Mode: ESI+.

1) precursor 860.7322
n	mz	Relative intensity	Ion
1	549.4855	50	C35H65O4+
2	551.5015	8	C35H67O4+
3	575.5026	4	C37H67O4+
4	577.5193	9	C37H69O4+
5	587.4718	2
6	601.5314	2
7	843.7040	11	C53H95O7+ (loss of NH3)
8	860.7314	100	precursor
Annotation: Ion C53H98NO7+, likely [M+NH4]+ of C53H94O7; structure open. It comes off at 9.7 min.

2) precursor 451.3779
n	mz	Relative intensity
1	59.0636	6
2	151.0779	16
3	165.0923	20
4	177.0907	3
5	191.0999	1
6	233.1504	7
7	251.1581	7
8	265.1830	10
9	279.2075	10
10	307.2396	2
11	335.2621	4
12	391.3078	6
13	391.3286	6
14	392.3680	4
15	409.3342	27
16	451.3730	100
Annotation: No confident match or formula. It comes off at 5.6 min.

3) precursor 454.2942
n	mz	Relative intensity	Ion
1	282.2793	5	C18H36NO+
2	313.2735	64	C19H37O3+
3	393.2444	5
4	436.2847	22	C21H43NO6P+ (loss of H2O)
5	454.2921	100	precursor
Annotation: [M+H]+ of LPE 16:0, C21H44NO7P; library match, given at the level the spectrum supports. Branching and the place of the chain on the backbone are not determined. (lysophosphatidylethanolamine). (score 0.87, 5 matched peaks). It comes off at 1.7 min.

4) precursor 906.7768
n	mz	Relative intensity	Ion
1	184.0741	31	C9H12O4+•
2	277.2176	9	C18H29O2+
3	491.3796	21
4	577.5197	61	C37H69O4+
5	589.4786	52
6	615.4981	82
7	747.6167	61	C46H83O7+
8	853.7156	8
9	853.7675	5
10	871.7365	100	C55H99O7+ (loss of H2O + NH3)
11	889.6909	6
12	889.7542	4	C55H101O8+ (loss of NH3)
Annotation: Formula only (level 4): ion C55H104NO8+; adduct uncertain. It comes off at 8.8 min.

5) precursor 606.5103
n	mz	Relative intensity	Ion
1	149.1347	5
2	233.1877	6
3	259.2051	14	C18H27O+
4	285.2437	35	C17H33O3+
5	287.2404	13
6	313.2747	22	C19H37O3+
7	339.2805	8
8	339.2933	6
9	571.4755	100	C37H63O4+ (loss of H2O + NH3)
10	589.4844	40	C37H65O5+ (loss of NH3)
Annotation: Tentative composition C37H68NO5+. It comes off at 7.0 min.

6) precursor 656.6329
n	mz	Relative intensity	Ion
1	281.0025	6
2	309.0397	7
3	337.0681	4
4	369.3497	100	C27H45+
5	439.3734	5
6	591.3868	10
Annotation: CE 17:0, C44H78O2, [M+NH4]+; cholesteryl ester by its class-specific fragments. The spectrum gives chain length, not branching or attachment site. It comes off at 11.1 min.

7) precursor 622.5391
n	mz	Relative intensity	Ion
1	325.2732	12	C20H37O3+
2	337.2764	11	C24H35N+•
3	587.5028	100	C38H67O4+ (loss of H2O + NH3)
4	605.5153	12	C38H69O5+ (loss of NH3)
5	622.5413	39	precursor
Annotation: Tentative composition C38H72NO5+. It comes off at 7.5 min.

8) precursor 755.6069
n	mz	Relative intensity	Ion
1	184.0728	23	C5H15NO4P+
2	572.4648	2
3	572.4958	1
4	696.4612	4
5	755.6055	100	precursor
Annotation: Ion C43H84N2O6P+, likely [M+H]+ of C43H83N2O6P; structure open. Class: Sphingolipids. It comes off at 6.1 min.

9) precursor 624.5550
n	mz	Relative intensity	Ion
1	325.2730	5	C20H37O3+
2	327.2938	14	C23H37N+•
3	337.2788	8
4	339.2996	10
5	589.5188	100	C38H69O4+ (loss of H2O + NH3)
6	624.5609	26	precursor
Annotation: Tentative composition C38H74NO5+. It comes off at 7.9 min.

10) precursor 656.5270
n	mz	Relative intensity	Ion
1	185.1364	3
2	187.1474	3	C14H19+
3	201.1648	4	C15H21+
4	203.1794	4	C15H23+
5	267.2112	7	C20H27+
6	285.2232	11
7	287.2344	3
8	309.0442	2
9	335.2571	14	C21H35O3+
10	337.2748	48	C21H37O3+
11	359.2608	7	C26H33N+•
12	361.2818	3
13	549.2990	3
14	591.3940	2
15	621.4868	52	C41H65O4+ (loss of H2O + NH3)
16	639.5007	56	C41H67O5+ (loss of NH3)
17	656.5266	100	precursor
Annotation: Fragments are those of a diacylglycerol. Mass fits DG 18:2_20:5, C41H66O5, as [M+NH4]+. Chain lengths come from the fragments; sn-positions and double-bond positions are open. It comes off at 6.9 min.

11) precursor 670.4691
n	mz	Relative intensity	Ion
1	119.0855	17	C9H11+
2	519.3692	4	C31H51O6+
3	653.4421	100	C40H61O7+ (loss of NH3)
4	670.4688	51	precursor
Annotation: Tentative composition C40H64NO7+. It comes off at 5.4 min.

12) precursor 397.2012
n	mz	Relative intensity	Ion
1	101.0245	2
2	107.0859	7	C8H11+
3	119.0854	16	C9H11+
4	129.0552	3	C6H9O3+
5	133.0644	13	C9H9O+
6	133.1002	2
7	135.0800	21	C9H11O+
8	145.1008	3	C11H13+
9	149.0958	4	C10H13O+
10	157.1003	3	C12H13+
11	161.0953	1	C11H13O+
12	171.1163	3	C13H15+
13	173.0968	2	C12H13O+
14	199.1115	4	C14H15O+
15	207.1005	24	C12H15O3+
16	217.1197	2
17	263.1279	25	C15H19O4+
18	397.2021	100	precursor
Annotation: Tentative composition C24H29O5+. It comes off at 1.2 min.

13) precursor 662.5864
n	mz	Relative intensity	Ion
1	259.2475	7
2	287.2702	7
3	365.3093	7
4	367.3325	16
5	369.3496	100	C27H45+
6	645.5532	6
7	662.5789	43
Annotation: Fragments are those of a cholesteryl ester. Mass fits CE 18:4, C45H72O2, as [M+NH4]+. It comes off at 10.3 min.

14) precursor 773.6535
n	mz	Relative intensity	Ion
1	184.0742	9	C5H15NO4P+
2	614.6323	20
3	632.6346	66	C42H82NO2+
4	755.6299	7
5	755.6635	3
6	773.6526	100	precursor
Annotation: Composition C44H90N2O6P+; not identified further. Class: Organic phosphoric acids and derivatives. It comes off at 8.3 min.

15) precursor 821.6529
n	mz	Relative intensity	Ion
1	638.5845	12
2	761.4091	1
3	762.5797	20	C43H82NNaO6P+ (loss of C3H9N)
4	763.6056	1	C43H85N2NaO5P+ (loss of C3H6O)
5	821.6526	100	precursor
Annotation: Ion C46H91N2NaO6P+, likely [M+Na]+ of C46H91N2O6P; structure open. Class: Sphingolipids. It comes off at 7.6 min.

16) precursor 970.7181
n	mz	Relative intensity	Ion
1	264.2704	7
2	579.5355	4	C37H71O4+
3	610.5929	6	C42H76NO+
4	628.6046	74	C42H78NO2+
5	646.5940	5
6	646.6208	3
7	790.6544	6	C48H88NO7+
8	796.6182	15	C42H86NO12+
9	811.6727	3
10	952.7051	75	C54H98NO12+ (loss of H2O)
11	970.7193	100	precursor
Annotation: Ion C54H100NO13+, likely [M+H]+ of C54H99NO13; structure open. Class: Sphingolipids. It comes off at 7.3 min.

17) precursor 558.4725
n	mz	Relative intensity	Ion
1	127.1108	5	C8H15O+
2	169.1210	4
3	189.1637	8	C14H21+
4	207.1719	6
5	225.1861	9	C14H25O2+
6	245.2253	12	C18H29+
7	261.2017	7
8	263.2357	19	C18H31O+
9	281.2488	100	C18H33O2+
10	299.2573	25	C18H35O3+
11	317.2679	55	C18H37O4+
12	417.3051	12
13	505.4280	22	C32H57O4+ (loss of 2 H2O + NH3)
14	523.4379	58	C32H59O5+ (loss of H2O + NH3)
15	541.4455	33	C32H61O6+ (loss of NH3)
16	558.4716	61	precursor
Annotation: Tentative composition C32H64NO6+. It comes off at 1.9 min.

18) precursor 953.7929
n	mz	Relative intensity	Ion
1	149.0225	3	C8H5O3+
2	205.0844	4
3	279.1593	17	C16H23O4+
4	360.3510	3
5	640.6296	57	C43H80N2O+•
6	675.6636	28	C45H87O3+
7	953.7883	100	precursor
Annotation: Composition C59H105N2O7+; not identified further. Another ion of the same compound would help confirm this. It comes off at 9.2 min.

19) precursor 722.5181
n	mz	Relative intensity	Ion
1	129.0659	1
2	131.0883	1
3	184.0709	2
4	279.2639	1
5	359.2600	23	C23H35O3+
6	361.2860	1	C20H42O3P+
7	364.2618	16
8	438.2943	2
9	482.2591	3
10	581.4805	5
11	581.5001	3
12	704.4941	2
13	720.2541	3
14	722.5111	100	precursor
Annotation: Composition C41H73NO7P+; not identified further. Class: Glycerophospholipids. It comes off at 6.3 min.

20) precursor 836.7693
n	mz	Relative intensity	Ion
1	59.0626	5
2	88.1120	46	C5H14N+
3	184.0764	6	C12H10NO+
4	313.2717	8
5	521.4531	6
6	523.4717	28	C33H63O4+
7	549.4866	38	C35H65O4+
8	551.5040	56	C35H67O4+
9	563.4521	5
10	563.4735	13
11	575.5007	8
12	577.5154	100
13	579.5444	7
14	605.5507	20	C39H73O4+
15	777.5800	5
16	819.7123	19
Annotation: The ion is best explained as C52H102NO6+. It comes off at 9.8 min.

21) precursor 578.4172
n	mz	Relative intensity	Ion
1	104.1080	2	C5H14NO+
2	184.0747	6	C12H10NO+
3	258.1197	2
4	542.4708	2
5	560.4134	5
6	560.4764	10
7	561.4796	2
8	578.4131	100	precursor
Annotation: Fragments are those of a lysophosphatidylcholine. Mass fits LPC 22:1, C30H60NO7P, as [M+H]+. Double-bond position and branching are not determined. It comes off at 3.4 min.

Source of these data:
Sample metadata: run type: pooled QC
Dataset: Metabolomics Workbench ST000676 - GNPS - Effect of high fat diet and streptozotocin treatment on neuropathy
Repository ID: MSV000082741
